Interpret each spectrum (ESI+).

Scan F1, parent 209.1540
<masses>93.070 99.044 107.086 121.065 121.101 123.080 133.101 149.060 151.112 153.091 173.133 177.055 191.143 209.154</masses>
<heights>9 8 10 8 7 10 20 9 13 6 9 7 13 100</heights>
<label>"C7H9+" "C5H7O2+" "C8H11+" "C8H9O+ loss of C5H12O" "" "" "" "" "C10H15O+ loss of C3H6O" "C9H13O2+ loss of C4H8" "C13H17+ loss of 2 H2O" "" "C13H19O+ loss of H2O" "C13H21O2+ precursor"</label>
Best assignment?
Ion formula C13H21O2+; adduct and structure open. It comes off at 4.8 min.

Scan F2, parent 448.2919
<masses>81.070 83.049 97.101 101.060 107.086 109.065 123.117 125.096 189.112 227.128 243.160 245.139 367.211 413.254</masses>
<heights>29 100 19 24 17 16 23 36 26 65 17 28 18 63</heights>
<label>"C6H9+" "C5H7O+" "C7H13+" "C5H9O2+" "C8H11+" "C7H9O+" "C9H15+" "" "C9H17O4+" "C12H19O4+" "C13H23O4+" "C12H21O5+" "C20H31O6+ loss of C2H11NO2" "C22H37O7+ loss of H2O + NH3"</label>
What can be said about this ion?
C22H42NO8+; most likely C22H38O8 as [M+NH4]+. No structure assigned. It comes off at 4.8 min.

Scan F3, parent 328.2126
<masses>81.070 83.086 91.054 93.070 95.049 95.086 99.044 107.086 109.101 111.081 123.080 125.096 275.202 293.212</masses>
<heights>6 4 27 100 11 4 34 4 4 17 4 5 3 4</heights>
<label>"C6H9+" "C6H11+" "C7H7+" "C7H9+" "C6H7O+" "C7H11+" "C5H7O2+" "C8H11+" "C8H13+" "C7H11O+" "" "" "" ""</label>
Identity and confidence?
Ion formula C17H30NO5+; adduct and structure open. It comes off at 4.9 min.

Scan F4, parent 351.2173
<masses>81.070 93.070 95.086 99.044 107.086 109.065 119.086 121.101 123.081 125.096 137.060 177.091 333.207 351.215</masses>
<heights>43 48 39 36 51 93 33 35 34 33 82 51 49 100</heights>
<label>"C6H9+" "C7H9+" "C7H11+" "C5H7O2+" "C8H11+" "C7H9O+" "C9H11+" "" "" "" "C8H9O2+" "C11H13O2+" "C20H29O4+ loss of H2O" "C20H31O5+ precursor"</label>
Which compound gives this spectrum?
Ion formula C20H31O5+; adduct and structure open. It comes off at 4.8 min.

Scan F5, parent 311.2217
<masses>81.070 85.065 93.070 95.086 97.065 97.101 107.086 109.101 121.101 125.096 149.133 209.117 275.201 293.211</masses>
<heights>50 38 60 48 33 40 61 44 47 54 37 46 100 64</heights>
<label>"C6H9+" "C5H9O+" "C7H9+" "C7H11+" "C6H9O+" "C7H13+" "C8H11+" "C8H13+" "" "" "C11H17+" "C12H17O3+" "C18H27O2+ loss of 2 H2O" "C18H29O3+ loss of H2O"</label>
Best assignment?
Ion formula C18H31O4+; adduct and structure open. Class: Fatty Acyls. It comes off at 4.9 min.

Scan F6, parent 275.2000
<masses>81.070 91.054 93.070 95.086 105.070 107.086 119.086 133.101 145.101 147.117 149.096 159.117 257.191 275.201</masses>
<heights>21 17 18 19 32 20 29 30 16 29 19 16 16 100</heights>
<label>"C6H9+" "C7H7+" "C7H9+" "C7H11+" "C8H9+" "C8H11+" "C9H11+" "" "" "" "" "C12H15+" "C18H25O+ loss of H2O" "C18H27O2+ precursor"</label>
What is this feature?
Ion formula C18H27O2+; adduct and structure open. Possibly formed in the source. It comes off at 4.9 min.

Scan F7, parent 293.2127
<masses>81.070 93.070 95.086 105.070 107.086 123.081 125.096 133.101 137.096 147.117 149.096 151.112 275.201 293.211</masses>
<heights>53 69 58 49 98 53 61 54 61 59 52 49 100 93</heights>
<label>"C6H9+" "C7H9+" "C7H11+" "C8H9+" "C8H11+" "" "" "" "C9H13O+" "" "" "C10H15O+" "C18H27O2+ loss of H2O" "C18H29O3+ precursor"</label>
What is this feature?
Ion formula C18H29O3+; adduct and structure open. It comes off at 4.8 min.

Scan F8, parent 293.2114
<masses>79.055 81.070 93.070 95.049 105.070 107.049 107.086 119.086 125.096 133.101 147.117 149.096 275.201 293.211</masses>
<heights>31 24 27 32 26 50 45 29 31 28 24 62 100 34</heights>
<label>"C6H7+" "C6H9+" "C7H9+" "C6H7O+" "C8H9+" "C7H7O+" "C8H11+" "C9H11+" "" "" "" "" "C18H27O2+ loss of H2O" "C18H29O3+ precursor"</label>
Best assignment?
Ion formula C18H29O3+; adduct and structure open. It comes off at 4.9 min.

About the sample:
Mass spectrometer: Q Exactive
Study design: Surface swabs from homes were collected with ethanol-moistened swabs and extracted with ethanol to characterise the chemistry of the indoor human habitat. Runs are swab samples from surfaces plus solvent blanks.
Run type: blank
Project: Homechem LCMS data
Repository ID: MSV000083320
